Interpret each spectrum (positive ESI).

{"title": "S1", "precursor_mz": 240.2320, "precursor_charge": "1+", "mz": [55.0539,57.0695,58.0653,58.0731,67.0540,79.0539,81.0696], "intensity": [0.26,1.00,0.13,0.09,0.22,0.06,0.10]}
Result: Ion formula C15H30NO+; adduct and structure open. tR 8.0 min.
Peak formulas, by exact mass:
81.0696 C6H9+ (C9H21NO lost)
79.0539 C6H7+ (C9H23NO lost)
67.0540 C5H7+ (C10H23NO lost)
58.0653 C3H8N+ (C12H22O lost)
57.0695 C4H9+ (C11H21NO lost)
55.0539 C4H7+ (C11H23NO lost)

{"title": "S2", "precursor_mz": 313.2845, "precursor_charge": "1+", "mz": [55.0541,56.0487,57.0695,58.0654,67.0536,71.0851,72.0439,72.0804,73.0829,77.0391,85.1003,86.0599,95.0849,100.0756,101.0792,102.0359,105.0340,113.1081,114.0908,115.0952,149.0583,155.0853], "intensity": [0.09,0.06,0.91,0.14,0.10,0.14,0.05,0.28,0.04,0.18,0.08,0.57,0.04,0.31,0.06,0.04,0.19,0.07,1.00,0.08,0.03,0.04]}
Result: C18H37N2O2+; most likely C18H36N2O2 as [M+H]+. No structure assigned. tR 10.2 min.
Peak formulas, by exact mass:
114.0908 C6H12NO+ (C12H25NO lost)
105.0340 C7H5O+
100.0756 C5H10NO+
86.0599 C4H8NO+
85.1003 C6H13+
77.0391 C6H5+
72.0804 C4H10N+
72.0439 C3H6NO+
71.0851 C5H11+
67.0536 C5H7+
58.0654 C3H8N+
57.0695 C4H9+
56.0487 C3H6N+
55.0541 C4H7+

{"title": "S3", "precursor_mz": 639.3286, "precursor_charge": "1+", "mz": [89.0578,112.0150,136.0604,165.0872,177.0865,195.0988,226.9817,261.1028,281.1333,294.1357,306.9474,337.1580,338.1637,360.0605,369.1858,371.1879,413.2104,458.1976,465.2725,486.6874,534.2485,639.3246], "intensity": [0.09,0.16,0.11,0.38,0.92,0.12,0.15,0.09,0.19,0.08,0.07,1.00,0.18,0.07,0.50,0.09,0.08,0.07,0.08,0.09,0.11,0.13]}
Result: No confident match or formula. tR 7.1 min.

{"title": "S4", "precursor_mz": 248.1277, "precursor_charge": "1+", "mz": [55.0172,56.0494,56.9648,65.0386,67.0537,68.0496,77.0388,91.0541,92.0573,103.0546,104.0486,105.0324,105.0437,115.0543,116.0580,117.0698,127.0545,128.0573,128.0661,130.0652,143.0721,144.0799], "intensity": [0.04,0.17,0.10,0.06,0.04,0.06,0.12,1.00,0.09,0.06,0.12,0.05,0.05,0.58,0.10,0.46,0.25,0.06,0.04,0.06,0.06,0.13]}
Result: C14H18NO3+; most likely C14H17NO3 as [M+H]+. No structure assigned. tR 5.6 min.
Peak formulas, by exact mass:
144.0799 C10H10N+ (C4H8O3 lost)
130.0652 C9H8N+ (C5H10O3 lost)
127.0545 C10H7+ (C4H11NO3 lost)
117.0698 C9H9+ (C5H9NO3 lost)
115.0543 C9H7+ (C5H11NO3 lost)
105.0324 C7H5O+ (C7H13NO2 lost)
104.0486 C7H6N+ (C7H12O3 lost)
103.0546 C8H7+ (C6H11NO3 lost)
91.0541 C7H7+ (C7H11NO3 lost)
77.0388 C6H5+ (C8H13NO3 lost)
68.0496 C4H6N+ (C10H12O3 lost)
65.0386 C5H5+ (C9H13NO3 lost)
56.0494 C3H6N+ (C11H12O3 lost)

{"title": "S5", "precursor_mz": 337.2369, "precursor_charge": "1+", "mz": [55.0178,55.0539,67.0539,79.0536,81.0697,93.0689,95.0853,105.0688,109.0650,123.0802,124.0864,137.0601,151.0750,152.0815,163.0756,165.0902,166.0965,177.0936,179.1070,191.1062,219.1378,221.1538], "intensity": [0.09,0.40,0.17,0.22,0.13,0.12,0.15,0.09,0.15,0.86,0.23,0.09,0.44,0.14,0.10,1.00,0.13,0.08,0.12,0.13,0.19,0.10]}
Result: C20H33O4+; most likely C20H32O4 as [M+H]+. No structure assigned. tR 10.5 min.
Peak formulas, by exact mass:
221.1538 C14H21O2+ (C6H12O2 lost)
219.1378 C14H19O2+ (C6H14O2 lost)
191.1062 C12H15O2+ (C8H18O2 lost)
179.1070 C11H15O2+ (C9H18O2 lost)
165.0902 C10H13O2+ (C10H20O2 lost)
163.0756 C10H11O2+ (C10H22O2 lost)
151.0750 C9H11O2+ (C11H22O2 lost)
137.0601 C8H9O2+
123.0802 C8H11O+
109.0650 C7H9O+
105.0688 C8H9+
95.0853 C7H11+
93.0689 C7H9+
81.0697 C6H9+
79.0536 C6H7+
67.0539 C5H7+
55.0539 C4H7+
55.0178 C3H3O+

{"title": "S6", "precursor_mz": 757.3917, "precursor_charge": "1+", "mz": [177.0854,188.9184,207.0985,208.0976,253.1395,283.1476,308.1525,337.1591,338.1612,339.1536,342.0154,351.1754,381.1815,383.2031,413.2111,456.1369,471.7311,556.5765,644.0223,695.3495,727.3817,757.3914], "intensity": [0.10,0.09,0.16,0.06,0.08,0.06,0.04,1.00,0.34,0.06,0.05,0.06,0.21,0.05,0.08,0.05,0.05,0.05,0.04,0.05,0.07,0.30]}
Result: Unknown. tR 8.9 min.

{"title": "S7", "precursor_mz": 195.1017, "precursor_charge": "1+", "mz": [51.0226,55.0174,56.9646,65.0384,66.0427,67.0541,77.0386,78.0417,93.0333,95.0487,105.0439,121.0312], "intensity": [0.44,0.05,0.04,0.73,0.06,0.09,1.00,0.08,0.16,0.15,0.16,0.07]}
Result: C11H15O3+; most likely C11H14O3 as [M+H]+. No structure assigned. Class: Benzene and substituted derivatives. tR 9.6 min.
Candidates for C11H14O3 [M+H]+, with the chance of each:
Butyl paraben, CCCCOC(=O)c1ccc(O)cc1: 0.37
Ethyl 4-ethoxybenzoate, CCOC(=O)c1ccc(OCC)cc1: 0.18
4-Butoxybenzoic acid, CCCCOc1ccc(C(=O)O)cc1: 0.09
not listed: 0.36
Peak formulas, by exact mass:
95.0487 C6H7O+ (C5H8O2 lost)
93.0333 C6H5O+ (C5H10O2 lost)
77.0386 C6H5+ (C5H10O3 lost)
67.0541 C5H7+ (C6H8O3 lost)
65.0384 C5H5+ (C6H10O3 lost)
55.0174 C3H3O+ (C8H12O2 lost)
51.0226 C4H3+ (C7H12O3 lost)

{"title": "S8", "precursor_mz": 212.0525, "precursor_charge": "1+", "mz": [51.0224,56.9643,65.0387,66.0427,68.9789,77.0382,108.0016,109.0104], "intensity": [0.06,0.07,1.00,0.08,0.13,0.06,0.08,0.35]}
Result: Ion formula C13H10NS+; adduct and structure open. Class: Benzothiazoles. tR 10.9 min.
Peak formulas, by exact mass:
109.0104 C6H5S+ (C7H5N lost)
77.0382 C6H5+ (C7H5NS lost)
68.9789 C3HS+ (C10H9N lost)
65.0387 C5H5+ (C8H5NS lost)
51.0224 C4H3+ (C9H7NS lost)

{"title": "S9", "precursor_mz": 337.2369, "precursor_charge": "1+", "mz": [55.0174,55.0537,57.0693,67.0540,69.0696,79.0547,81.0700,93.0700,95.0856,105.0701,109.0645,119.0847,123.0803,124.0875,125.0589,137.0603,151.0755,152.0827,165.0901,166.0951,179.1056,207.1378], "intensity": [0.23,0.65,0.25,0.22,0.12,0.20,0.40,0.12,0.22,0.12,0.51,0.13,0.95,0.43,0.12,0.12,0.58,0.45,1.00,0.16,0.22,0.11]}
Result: C20H33O4+; most likely C20H32O4 as [M+H]+. No structure assigned. tR 10.1 min.
Peak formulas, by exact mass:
207.1378 C13H19O2+ (C7H14O2 lost)
179.1056 C11H15O2+ (C9H18O2 lost)
165.0901 C10H13O2+ (C10H20O2 lost)
152.0827 C9H12O2+•
151.0755 C9H11O2+ (C11H22O2 lost)
137.0603 C8H9O2+
125.0589 C7H9O2+
123.0803 C8H11O+
119.0847 C9H11+
109.0645 C7H9O+
105.0701 C8H9+
95.0856 C7H11+
93.0700 C7H9+
81.0700 C6H9+
79.0547 C6H7+
69.0696 C5H9+
67.0540 C5H7+
57.0693 C4H9+
55.0537 C4H7+
55.0174 C3H3O+

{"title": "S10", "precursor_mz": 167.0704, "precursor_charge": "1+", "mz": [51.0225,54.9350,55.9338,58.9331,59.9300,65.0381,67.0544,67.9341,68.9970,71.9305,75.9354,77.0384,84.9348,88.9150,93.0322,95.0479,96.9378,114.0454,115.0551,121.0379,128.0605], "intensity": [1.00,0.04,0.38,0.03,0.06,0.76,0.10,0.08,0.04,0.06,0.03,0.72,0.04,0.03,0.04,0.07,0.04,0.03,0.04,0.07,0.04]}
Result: C9H11O3+; most likely C9H10O3 as [M+H]+. No structure assigned. tR 9.6 min.
Peak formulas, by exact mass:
77.0384 C6H5+ (C3H6O3 lost)
67.0544 C5H7+ (C4H4O3 lost)
65.0381 C5H5+ (C4H6O3 lost)
51.0225 C4H3+ (C5H8O3 lost)

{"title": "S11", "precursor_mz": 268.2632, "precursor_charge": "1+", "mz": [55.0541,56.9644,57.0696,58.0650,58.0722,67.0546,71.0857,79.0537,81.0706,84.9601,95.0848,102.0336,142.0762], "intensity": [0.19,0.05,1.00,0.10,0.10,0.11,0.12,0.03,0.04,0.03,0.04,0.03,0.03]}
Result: Ion formula C17H34NO+; adduct and structure open. tR 9.3 min.
Peak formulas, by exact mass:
81.0706 C6H9+ (C11H25NO lost)
71.0857 C5H11+ (C12H23NO lost)
67.0546 C5H7+
58.0650 C3H8N+
57.0696 C4H9+
55.0541 C4H7+

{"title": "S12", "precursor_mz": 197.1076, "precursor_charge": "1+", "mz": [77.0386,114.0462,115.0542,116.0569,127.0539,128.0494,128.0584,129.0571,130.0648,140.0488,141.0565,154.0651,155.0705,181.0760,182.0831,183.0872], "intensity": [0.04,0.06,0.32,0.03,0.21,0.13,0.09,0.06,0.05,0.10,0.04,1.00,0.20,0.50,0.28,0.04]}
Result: C13H13N2+; most likely C13H12N2 as [M+H]+. No structure assigned. tR 3.8 min.
Candidates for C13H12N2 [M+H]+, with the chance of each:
Ethylbeta-carboline, CCc1nccc2c1[nH]c1ccccc12: 0.44
not listed: 0.56
Peak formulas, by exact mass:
182.0831 C12H10N2+•
181.0760 C12H9N2+ (CH4 lost)
154.0651 C11H8N+ (C2H5N lost)
140.0488 C10H6N+ (C3H7N lost)
130.0648 C9H8N+ (C4H5N lost)
128.0494 C9H6N+ (C4H7N lost)
127.0539 C10H7+ (C3H6N2 lost)
115.0542 C9H7+ (C4H6N2 lost)

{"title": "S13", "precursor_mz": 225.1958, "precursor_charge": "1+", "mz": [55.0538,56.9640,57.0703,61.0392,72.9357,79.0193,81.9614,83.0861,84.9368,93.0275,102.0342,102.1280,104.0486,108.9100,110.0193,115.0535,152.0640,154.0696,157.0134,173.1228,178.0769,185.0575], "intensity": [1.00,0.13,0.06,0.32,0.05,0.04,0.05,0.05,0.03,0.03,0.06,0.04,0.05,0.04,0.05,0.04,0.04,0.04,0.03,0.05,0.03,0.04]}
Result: C13H25N2O+; most likely C13H24N2O as [M+H]+. No structure assigned. tR 7.7 min.
Candidates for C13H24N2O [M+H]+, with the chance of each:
Dicyclohexylurea, O=C(NC1CCCCC1)NC1CCCCC1: 0.35
not listed: 0.65
Peak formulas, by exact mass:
104.0486 C7H6N+ (C6H19NO lost)
83.0861 C6H11+ (C7H14N2O lost)
57.0703 C4H9+ (C9H16N2O lost)
55.0538 C4H7+ (C9H18N2O lost)

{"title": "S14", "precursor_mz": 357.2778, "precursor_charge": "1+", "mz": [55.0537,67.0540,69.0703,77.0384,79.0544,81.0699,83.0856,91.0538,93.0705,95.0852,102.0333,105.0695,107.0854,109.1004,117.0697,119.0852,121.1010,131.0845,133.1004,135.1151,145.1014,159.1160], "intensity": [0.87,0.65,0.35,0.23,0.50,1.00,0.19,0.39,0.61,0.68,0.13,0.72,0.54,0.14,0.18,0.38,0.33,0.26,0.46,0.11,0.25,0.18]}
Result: Tentative composition C24H37O2+. tR 9.8 min.
Peak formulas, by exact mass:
159.1160 C12H15+ (C12H22O2 lost)
145.1014 C11H13+
133.1004 C10H13+
131.0845 C10H11+
121.1010 C9H13+
119.0852 C9H11+
117.0697 C9H9+
109.1004 C8H13+
107.0854 C8H11+
105.0695 C8H9+
95.0852 C7H11+
93.0705 C7H9+
91.0538 C7H7+
83.0856 C6H11+
81.0699 C6H9+
79.0544 C6H7+
77.0384 C6H5+
69.0703 C5H9+
67.0540 C5H7+
55.0537 C4H7+

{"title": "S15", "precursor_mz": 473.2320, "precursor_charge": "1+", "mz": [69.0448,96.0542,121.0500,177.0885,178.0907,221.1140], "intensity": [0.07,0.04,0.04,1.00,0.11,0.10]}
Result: Unassigned. tR 7.1 min.

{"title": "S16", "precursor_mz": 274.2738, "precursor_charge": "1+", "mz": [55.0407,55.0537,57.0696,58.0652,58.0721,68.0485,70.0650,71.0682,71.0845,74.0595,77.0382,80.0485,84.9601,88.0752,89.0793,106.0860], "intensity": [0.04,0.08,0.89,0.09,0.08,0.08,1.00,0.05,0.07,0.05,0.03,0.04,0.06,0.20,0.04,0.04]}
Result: Ion formula C16H36NO2+; adduct and structure open. tR 7.9 min.
Candidates, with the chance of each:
Lauryldiethanolamine, CCCCCCCCCCCCN(CCO)CCO as [M+H]+: 0.32
2-[2-ethyldecyl(2-hydroxyethyl)amino]ethanol, CCCCCCCCC(CC)CN(CCO)CCO as [M+H]+: 0.05
Palmitic acid, CCCCCCCCCCCCCCCC(=O)O as [M+NH4]+: 0.04
not listed: 0.59
Peak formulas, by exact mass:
106.0860 C4H12NO2+ (C12H24 lost)
88.0752 C4H10NO+ (C12H26O lost)
74.0595 C3H8NO+
71.0845 C5H11+
70.0650 C4H8N+
68.0485 C4H6N+
58.0652 C3H8N+
57.0696 C4H9+
55.0537 C4H7+

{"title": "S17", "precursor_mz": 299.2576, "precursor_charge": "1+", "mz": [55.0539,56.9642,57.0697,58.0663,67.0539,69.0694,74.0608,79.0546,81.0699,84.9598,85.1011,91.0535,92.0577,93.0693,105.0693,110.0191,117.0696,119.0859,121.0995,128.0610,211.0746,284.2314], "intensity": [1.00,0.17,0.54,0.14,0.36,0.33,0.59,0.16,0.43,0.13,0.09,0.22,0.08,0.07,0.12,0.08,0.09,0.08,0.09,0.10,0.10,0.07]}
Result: Ion formula C18H35O3+; adduct and structure open. tR 9.1 min.
Candidates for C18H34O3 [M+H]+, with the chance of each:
FA 18:1+1O, CCCCCCCCC1OC1CCCCCCCC(=O)O: 0.26
[(Z)-16-hydroxyhexadec-9-en-7-yl] acetate, CCCCCCC(CC=CCCCCCCO)OC(C)=O: 0.04
[(Z)-hexadec-9-enyl] 2-hydroxyacetate, CCCCCCC=CCCCCCCCCOC(=O)CO: 0.04
not listed: 0.66
Peak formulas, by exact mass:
119.0859 C9H11+ (C9H24O3 lost)
117.0696 C9H9+ (C9H26O3 lost)
105.0693 C8H9+ (C10H26O3 lost)
93.0693 C7H9+
91.0535 C7H7+
85.1011 C6H13+
81.0699 C6H9+
79.0546 C6H7+
69.0694 C5H9+
67.0539 C5H7+
57.0697 C4H9+
55.0539 C4H7+

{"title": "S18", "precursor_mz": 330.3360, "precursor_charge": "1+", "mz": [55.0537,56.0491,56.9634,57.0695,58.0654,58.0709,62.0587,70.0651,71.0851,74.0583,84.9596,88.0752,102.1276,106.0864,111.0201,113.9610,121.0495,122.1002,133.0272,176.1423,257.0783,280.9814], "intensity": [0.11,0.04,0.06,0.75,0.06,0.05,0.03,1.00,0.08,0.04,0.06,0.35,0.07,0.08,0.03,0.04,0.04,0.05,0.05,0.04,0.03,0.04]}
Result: Ion formula C20H44NO2+; adduct and structure open. tR 10.6 min.
Peak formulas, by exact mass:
71.0851 C5H11+
57.0695 C4H9+
55.0537 C4H7+

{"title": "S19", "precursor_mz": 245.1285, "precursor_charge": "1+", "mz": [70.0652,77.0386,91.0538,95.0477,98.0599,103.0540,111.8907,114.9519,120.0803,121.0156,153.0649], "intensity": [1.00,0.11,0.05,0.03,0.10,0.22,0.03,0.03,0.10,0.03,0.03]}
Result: Tentative: cyclo(L-Phe-D-Pro) (C14H16N2O2, [M+H]+), O=C1NC(Cc2ccccc2)C(=O)N2CCCC12, or a close isomer. Class: Organic acids and derivatives > Carboxylic acids and derivatives. tR 4.0 min.
Peak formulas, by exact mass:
153.0649 C7H9N2O2+ (C7H8 lost)
120.0803 C8H10N+ (C6H7NO2 lost)
103.0540 C8H7+ (C6H10N2O2 lost)
98.0599 C5H8NO+ (C9H9NO lost)
91.0538 C7H7+ (C7H10N2O2 lost)
77.0386 C6H5+ (C8H12N2O2 lost)
70.0652 C4H8N+ (C10H9NO2 lost)

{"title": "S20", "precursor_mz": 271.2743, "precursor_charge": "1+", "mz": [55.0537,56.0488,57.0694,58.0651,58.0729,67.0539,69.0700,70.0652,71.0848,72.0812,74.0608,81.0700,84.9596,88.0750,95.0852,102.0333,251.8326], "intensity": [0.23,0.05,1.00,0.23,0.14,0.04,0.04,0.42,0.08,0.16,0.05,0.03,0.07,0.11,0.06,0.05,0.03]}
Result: C16H35N2O+; most likely C16H34N2O as [M+H]+. No structure assigned. tR 7.9 min.
Peak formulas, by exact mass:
95.0852 C7H11+ (C9H24N2O lost)
88.0750 C4H10NO+ (C12H25N lost)
74.0608 C3H8NO+ (C13H27N lost)
72.0812 C4H10N+ (C12H25NO lost)
71.0848 C5H11+
70.0652 C4H8N+
69.0700 C5H9+
67.0539 C5H7+
58.0651 C3H8N+
57.0694 C4H9+
56.0488 C3H6N+
55.0537 C4H7+

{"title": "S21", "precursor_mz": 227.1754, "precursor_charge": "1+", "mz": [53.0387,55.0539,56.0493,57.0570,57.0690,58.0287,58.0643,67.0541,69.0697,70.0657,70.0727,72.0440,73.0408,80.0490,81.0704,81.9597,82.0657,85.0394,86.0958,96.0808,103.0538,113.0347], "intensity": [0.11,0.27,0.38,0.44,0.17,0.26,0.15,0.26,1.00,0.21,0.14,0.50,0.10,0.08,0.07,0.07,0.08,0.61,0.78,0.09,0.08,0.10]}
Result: C12H23N2O2+; most likely C12H22N2O2 as [M+H]+. No structure assigned. Class: Carboxylic acids and derivatives. tR 4.9 min.
Peak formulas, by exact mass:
113.0347 C4H5N2O2+ (C8H18 lost)
103.0538 C8H7+ (C4H16N2O2 lost)
96.0808 C6H10N+ (C6H13NO2 lost)
86.0958 C5H12N+ (C7H11NO2 lost)
85.0394 C3H5N2O+ (C9H18O lost)
82.0657 C5H8N+ (C7H15NO2 lost)
81.0704 C6H9+ (C6H14N2O2 lost)
80.0490 C5H6N+ (C7H17NO2 lost)
72.0440 C3H6NO+ (C9H17NO lost)
70.0657 C4H8N+ (C8H15NO2 lost)
69.0697 C5H9+ (C7H14N2O2 lost)
67.0541 C5H7+ (C7H16N2O2 lost)
58.0643 C3H8N+ (C9H15NO2 lost)
58.0287 C2H4NO+ (C10H19NO lost)
57.0690 C4H9+ (C8H14N2O2 lost)
56.0493 C3H6N+ (C9H17NO2 lost)
55.0539 C4H7+ (C8H16N2O2 lost)
53.0387 C4H5+ (C8H18N2O2 lost)

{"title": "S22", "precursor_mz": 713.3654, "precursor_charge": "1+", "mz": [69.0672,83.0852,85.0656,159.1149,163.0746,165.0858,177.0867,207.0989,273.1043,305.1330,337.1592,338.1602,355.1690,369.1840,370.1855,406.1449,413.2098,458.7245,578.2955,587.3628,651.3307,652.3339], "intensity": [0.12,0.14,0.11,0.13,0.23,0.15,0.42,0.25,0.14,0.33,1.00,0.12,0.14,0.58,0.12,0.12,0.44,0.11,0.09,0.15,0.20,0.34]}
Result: Unknown. tR 8.6 min.

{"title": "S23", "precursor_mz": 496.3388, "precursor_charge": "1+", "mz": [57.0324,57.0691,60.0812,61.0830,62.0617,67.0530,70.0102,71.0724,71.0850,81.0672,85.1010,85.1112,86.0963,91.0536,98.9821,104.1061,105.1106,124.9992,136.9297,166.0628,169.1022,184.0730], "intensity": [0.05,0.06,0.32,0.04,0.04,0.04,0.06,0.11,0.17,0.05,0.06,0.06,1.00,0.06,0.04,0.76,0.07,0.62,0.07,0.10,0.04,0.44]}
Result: [M+H]+ of LPC 16:0, C24H50NO7P (rule-based lipid annotation). tR 10.9 min.
Peak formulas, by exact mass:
184.0730 C5H15NO4P+
166.0628 C5H13NO3P+
124.9992 C2H6O4P+
104.1061 C5H14NO+
91.0536 C7H7+
86.0963 C5H12N+
85.1010 C6H13+
71.0850 C5H11+
60.0812 C3H10N+
57.0691 C4H9+

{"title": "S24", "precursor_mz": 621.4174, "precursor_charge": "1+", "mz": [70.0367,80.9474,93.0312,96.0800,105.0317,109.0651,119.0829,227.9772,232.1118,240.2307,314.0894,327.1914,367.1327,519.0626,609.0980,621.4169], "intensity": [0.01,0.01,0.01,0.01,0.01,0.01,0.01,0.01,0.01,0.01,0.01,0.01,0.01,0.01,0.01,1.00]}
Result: Unassigned. tR 10.6 min.

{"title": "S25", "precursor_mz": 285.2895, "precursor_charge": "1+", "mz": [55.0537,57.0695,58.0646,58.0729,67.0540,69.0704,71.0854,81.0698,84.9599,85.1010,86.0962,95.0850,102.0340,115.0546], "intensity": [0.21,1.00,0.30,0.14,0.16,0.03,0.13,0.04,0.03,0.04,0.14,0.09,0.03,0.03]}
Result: C17H37N2O+; most likely C17H36N2O as [M+H]+. No structure assigned. Class: Fatty Acyls. tR 7.9 min.
Candidates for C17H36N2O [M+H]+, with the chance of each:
N-[3-(Dimethylamino)propyl]dodecanamide, CCCCCCCCCCCC(=O)NCCCN(C)C: 0.20
not listed: 0.80
Peak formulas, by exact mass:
95.0850 C7H11+ (C10H26N2O lost)
86.0962 C5H12N+ (C12H25NO lost)
71.0854 C5H11+
67.0540 C5H7+
58.0646 C3H8N+
57.0695 C4H9+
55.0537 C4H7+

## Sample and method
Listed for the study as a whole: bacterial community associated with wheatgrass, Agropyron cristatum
Instrument: Agilent iFunnel 6550 Q-ToF LC/MS System
Study design: Time-course study of the metabolic stability of control and wheatgrass-associated mixed microbial cultures.
Material: mixed microbial culture
Data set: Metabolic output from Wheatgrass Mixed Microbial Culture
Tags: stability, MMC
Repository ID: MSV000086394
